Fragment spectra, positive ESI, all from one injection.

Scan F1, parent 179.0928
# ABUNDANT
95.061 [C5H7N2+]; 137.082 [C6H9N4+]
# LESS ABUNDANT
68.051 [C4H6N+]; 120.057; 138.088; 161.083 [C8H9N4+]; 179.093 [C8H11N4O+ precursor]
Interpretation: C8H11N4O+; most likely C8H10N4O as [M+H]+. No structure assigned. Confidence 0.91. RT 0.2 min.

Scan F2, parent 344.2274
# ABUNDANT
89.060 [C4H9O2+ from *CCOCCO]; 133.086 [C6H13O3+ from *CCOCCOCCO]; 327.201 [C14H31O8+]
# LESS ABUNDANT
87.045 [C4H7O2+]; 177.112 [C8H17O4+ from *CCOCCOCCOCCO]; 301.141; 328.205
# LOW ABUNDANCE
90.064; 90.978; 134.091; 221.141; 329.212
Interpretation: C14H30O8, seen as [M+NH4]+; assigned to heptaethylene glycol, OCCOCCOCCOCCOCCOCCOCCO. Confidence 0.96. RT 0.5 min.
Structure candidates for C14H30O8 [M+NH4]+, most likely first: 96% heptaethylene glycol, OCCOCCOCCOCCOCCOCCOCCO; 4% other

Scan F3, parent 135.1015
# ABUNDANT
71.030; 73.066 [C4H9O+]
# LESS ABUNDANT
59.051 [C3H7O+]; 73.104; 79.055; 83.039; 83.924; 88.023; 89.061 [C4H9O2+]; 91.055
Interpretation: C6H15O3+; most likely C6H14O3 as [M+H]+. No structure assigned. Confidence 0.95. RT 0.6 min.
Structure candidates for C6H14O3 [M+H]+, most likely first: 34% 2-(2-Ethoxyethoxy)ethanol, CCOCCOCCO; 6% Diglyme, COCCOCCOC; 60% other

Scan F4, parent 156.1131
# ABUNDANT
111.092 [C6H11N2+]
# LESS ABUNDANT
56.966; 84.081 [C5H10N+]; 97.065 [C6H9O+]; 109.102; 112.076 [C6H10NO+]; 112.095; 113.965; 139.076; 156.113 [C7H14N3O+ precursor]
# LOW ABUNDANCE
58.066 [C3H8N+]; 69.071 [C5H9+]; 72.939; 93.071; 95.087; 97.993; 99.093 [C5H11N2+]; 125.004; 131.976
Interpretation: C7H14N3O+; most likely C7H13N3O as [M+H]+. No structure assigned. Confidence 0.92. RT 1.1 min.

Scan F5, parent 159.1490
# ABUNDANT
72.046 [C3H6NO+]; 72.082 [C4H10N+]; 90.977; 95.086 [C7H11+]; 100.112 [C6H14N+]; 113.965; 159.151 [C8H19N2O+ precursor]
# LESS ABUNDANT
55.055 [C4H7+]; 56.966; 63.990; 69.071 [C5H9+]; 71.051 [C4H7O+]; 88.064; 93.071; 97.066; 102.092 [C5H12NO+]; 111.082; 113.097 [C7H13O+]; 114.068; 114.075; 125.004; 126.129; 131.975; 142.124 [C8H16NO+]
Interpretation: C8H19N2O+; most likely C8H18N2O as [M+H]+. No structure assigned. Confidence 0.97. RT 1.1 min.

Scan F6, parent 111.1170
# ABUNDANT
69.071 [C5H9+]
# LESS ABUNDANT
55.055 [C4H7+]; 70.075
# LOW ABUNDANCE
70.066; 83.087; 109.078; 111.118 [C8H15+ precursor]
Interpretation: Ion formula C8H15+; adduct and structure open. Confidence 1.00. RT 3.3 min.

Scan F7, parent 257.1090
# ABUNDANT
171.025 [C8H5F2O2+]; 257.109 [C12H15F2N2O2+ precursor]
# LESS ABUNDANT
85.077 [C4H9N2+]; 172.029
# LOW ABUNDANCE
105.034
Interpretation: C12H15F2N2O2+; most likely C12H14F2N2O2 as [M+H]+. No structure assigned. Confidence 0.98. RT 4.5 min.
Structure candidates for C12H14F2N2O2 [M+H]+, most likely first: 42% 1-[(2,2-difluoro-1,3-benzodioxol-5-yl)methyl]piperazine, FC1(F)Oc2ccc(CN3CCNCC3)cc2O1; 58% other

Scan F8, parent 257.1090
# ABUNDANT
171.025 [C8H5F2O2+]; 257.110 [C12H15F2N2O2+ precursor]
# LESS ABUNDANT
85.077 [C4H9N2+]; 172.029
# LOW ABUNDANCE
105.035
Interpretation: C12H15F2N2O2+; most likely C12H14F2N2O2 as [M+H]+. No structure assigned. Confidence 0.98. RT 5.7 min.
Structure candidates for C12H14F2N2O2 [M+H]+, most likely first: 42% 1-[(2,2-difluoro-1,3-benzodioxol-5-yl)methyl]piperazine, FC1(F)Oc2ccc(CN3CCNCC3)cc2O1; 58% other

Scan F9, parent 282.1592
# ABUNDANT
194.096 [C14H12N+]; 237.102 [C15H13N2O+]
# LESS ABUNDANT
192.081 [C14H10N+]; 195.100; 237.079; 238.106
# LOW ABUNDANCE
84.960; 193.089; 234.965
Interpretation: C17H20N3O+; most likely C17H19N3O as [M+H]+. No structure assigned. Confidence 0.99. RT 7.6 min.
Structure candidates for C17H19N3O [M+H]+, most likely first: 14% CN(C)C1Cc2ccccc2N(C(N)=O)c2ccccc21 (in silico); 86% other

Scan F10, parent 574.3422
# ABUNDANT
103.039 [C4H7O3+]; 155.107 [C9H15O2+]
# LESS ABUNDANT
87.045 [C4H7O2+]; 89.061 [C4H9O2+]; 156.112
# LOW ABUNDANCE
82.957; 97.066; 99.045 [C5H7O2+]; 125.058; 271.753; 328.213; 339.049; 364.269 [C18H38NO6+]
Interpretation: C25H52NO13+; most likely C25H48O13 as [M+NH4]+. No structure assigned. Confidence 0.95. RT 7.7 min.

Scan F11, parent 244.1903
# ABUNDANT
226.180 [C13H24NO2+]
# LESS ABUNDANT
55.056 [C4H7+]; 57.071 [C4H9+]; 69.071 [C5H9+]; 81.071 [C6H9+]; 83.087 [C6H11+]; 85.067 [C5H9O+]; 90.978; 95.087 [C7H11+]; 100.113 [C6H14N+]; 107.087 [C8H11+]; 109.103 [C8H13+]; 109.971; 110.098 [C7H12N+]; 115.040 [C5H7O3+]; 121.103 [C9H13+]; 163.150 [C12H19+]; 180.177 [C12H22N+]; 198.186 [C12H24NO+]; 227.186
# LOW ABUNDANCE
141.961
Interpretation: C13H26NO3+; most likely C13H25NO3 as [M+H]+. No structure assigned. Likely class: Fatty Acyls. Confidence 0.93. RT 8.1 min.
Structure candidates for C13H25NO3 [M+H]+, most likely first: 21% 13-amino-13-oxotridecanoic acid, NC(=O)CCCCCCCCCCCC(=O)O (in silico); 79% other

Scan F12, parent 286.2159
# ABUNDANT
131.086 [C10H11+]; 215.143 [C15H19O+]; 286.217 [C19H28NO+ precursor]
# LESS ABUNDANT
132.090; 140.143 [C9H18N+]; 145.065 [C10H9O+]; 159.082 [C11H11O+]
# LOW ABUNDANCE
72.082 [C4H10N+]; 132.082; 146.070; 155.070; 216.149; 229.149
Interpretation: C19H28NO+; most likely C19H27NO as [M+H]+. No structure assigned. Confidence 0.94. RT 8.6 min.
Structure candidates for C19H27NO [M+H]+, most likely first: 48% 5-BPDi, CCCCC(C(=O)c1ccc2c(c1)CCC2)N1CCCC1; 52% other

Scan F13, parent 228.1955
# ABUNDANT
55.055 [C4H7+]; 67.055 [C5H7+]; 69.071 [C5H9+]; 81.071 [C6H9+]; 83.086 [C6H11+]; 90.977; 95.086 [C7H11+]; 97.102 [C7H13+]; 109.102 [C8H13+]; 175.149 [C13H19+]
# LESS ABUNDANT
84.961; 92.118; 93.071 [C7H9+]; 97.066 [C6H9O+]; 110.106; 111.082 [C7H11O+]; 119.087 [C9H11+]; 123.118 [C9H15+]; 133.102 [C10H13+]; 147.118 [C11H15+]; 158.966; 176.153; 193.161; 211.173; 226.162
# LOW ABUNDANCE
85.066 [C5H9O+]; 96.090; 195.140
Interpretation: Ion formula C13H26NO2+; adduct and structure open. Confidence 1.00. RT 9.7 min.

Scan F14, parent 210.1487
# ABUNDANT
69.071 [C5H9+]; 84.960; 178.123 [C11H16NO+]; 210.148 [C12H20NO2+ precursor]
# LESS ABUNDANT
59.050 [C3H7O+]; 82.066 [C5H8N+]; 84.956; 92.116; 94.066 [C6H8N+]; 139.124; 150.129 [C10H16N+]; 179.128
# LOW ABUNDANCE
62.983; 99.138; 102.972
Interpretation: C12H20NO2+; most likely C12H19NO2 as [M+H]+. No structure assigned. Confidence 0.99. RT 11.4 min.

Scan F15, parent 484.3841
# ABUNDANT
89.061 [C4H9O2+]; 133.088 [C6H13O3+]; 283.175 [C12H27O7+]
# LESS ABUNDANT
55.055 [C4H7+]; 69.071 [C5H9+]; 69.983; 83.087 [C6H11+]; 85.066 [C5H9O+]; 92.114; 92.120; 97.102 [C7H13+]; 98.952; 177.114 [C8H17O4+]; 215.795; 284.180
Interpretation: C24H54NO8+; most likely C24H50O8 as [M+NH4]+. No structure assigned. Confidence 0.92. RT 11.5 min.
Structure candidates for C24H50O8 [M+NH4]+, most likely first: 26% OCCCCCCCCCCCCOCCOCCOCCOCCOCCOCCO; 6% CCCCCCCCCCC(O)COCCOCCOCCOCCOCCOCCO; 68% other

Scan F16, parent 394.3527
# ABUNDANT
89.060; 195.123 [C8H19O5+]
# LESS ABUNDANT
69.071 [C5H9+]; 92.115; 92.120; 133.087; 151.098 [C6H15O4+]; 183.177 [C12H23O+]; 216.018
Interpretation: C21H48NO5+; most likely C21H44O5 as [M+NH4]+. No structure assigned. Confidence 0.95. RT 11.5 min.
Structure candidates for C21H44O5 [M+NH4]+, most likely first: 13% 2-[2-[2-(2-tridecoxyethoxy)ethoxy]ethoxy]ethanol, CCCCCCCCCCCCCOCCOCCOCCOCCO; 6% 2-[2-[2-(2-tridecan-7-yloxyethoxy)ethoxy]ethoxy]ethanol, CCCCCCC(CCCCCC)OCCOCCOCCOCCO; 4% CCCCCCCCCCCC(C)OCCOCCOCCOCCO (in silico); 77% other

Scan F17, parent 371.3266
# ABUNDANT
268.263 [C17H34NO+]
# LESS ABUNDANT
268.237; 269.267
# LOW ABUNDANCE
85.103 [C6H13+]; 95.087 [C7H11+]; 268.223
Interpretation: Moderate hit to Myristamidopropyl betaine, CCCCCCCCCCCCCC(=O)NCCC[N+](C)(C)CC(=O)O; C21H43N2O3 as [M]+. The formula is firmer than the structure. Chain, branch and double-bond positions are not determined. RT 11.6 min.

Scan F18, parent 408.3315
# ABUNDANT
89.061; 195.123 [C8H19O5+]
# LESS ABUNDANT
133.086; 196.129
# LOW ABUNDANCE
83.087; 87.045; 95.087; 97.102; 107.072; 151.098 [C6H15O4+]; 177.114; 179.181; 323.003; 365.245
Interpretation: C21H46NO6+; most likely C21H42O6 as [M+NH4]+. No structure assigned. Confidence 0.95. RT 11.6 min.

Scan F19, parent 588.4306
# ABUNDANT
89.060 [C4H9O2+]; 133.086 [C6H13O3+]
# LESS ABUNDANT
57.071 [C4H9+]; 71.087 [C5H11+]; 90.064; 92.117; 224.837; 246.134 [C11H20NO5+]; 371.232 [C16H35O9+]; 445.931; 526.836
Interpretation: C28H62NO11+; most likely C28H58O11 as [M+NH4]+. No structure assigned. Confidence 0.95. RT 11.6 min.
Structure candidates for C28H58O11 [M+NH4]+, most likely first: 50% CCCCCCCCOCCOCCOCCOCCOCCOCCOCCOCCOCCOCCO; 6% CCCCC(CC)COCCOCCOCCOCCOCCOCCOCCOCCOCCOCCO; 44% other

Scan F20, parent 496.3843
# ABUNDANT
89.060 [C4H9O2+]; 133.086 [C6H13O3+]; 283.175 [C12H27O7+]
# LESS ABUNDANT
87.045 [C4H7O2+]; 92.119; 97.102 [C7H13+]; 151.097 [C6H15O4+]; 177.115; 197.193; 199.048; 211.084
# LOW ABUNDANCE
69.071 [C5H9+]; 69.077; 92.114; 107.071; 109.103; 113.097; 151.085; 183.053; 184.891; 195.126; 198.171; 239.152; 270.117 [C9H20NO8+]; 463.361
Interpretation: C25H54NO8+; most likely C25H50O8 as [M+NH4]+. No structure assigned. Confidence 0.90. RT 11.6 min.

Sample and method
Source given for the study: Law enforcement seizures, Powder
Sample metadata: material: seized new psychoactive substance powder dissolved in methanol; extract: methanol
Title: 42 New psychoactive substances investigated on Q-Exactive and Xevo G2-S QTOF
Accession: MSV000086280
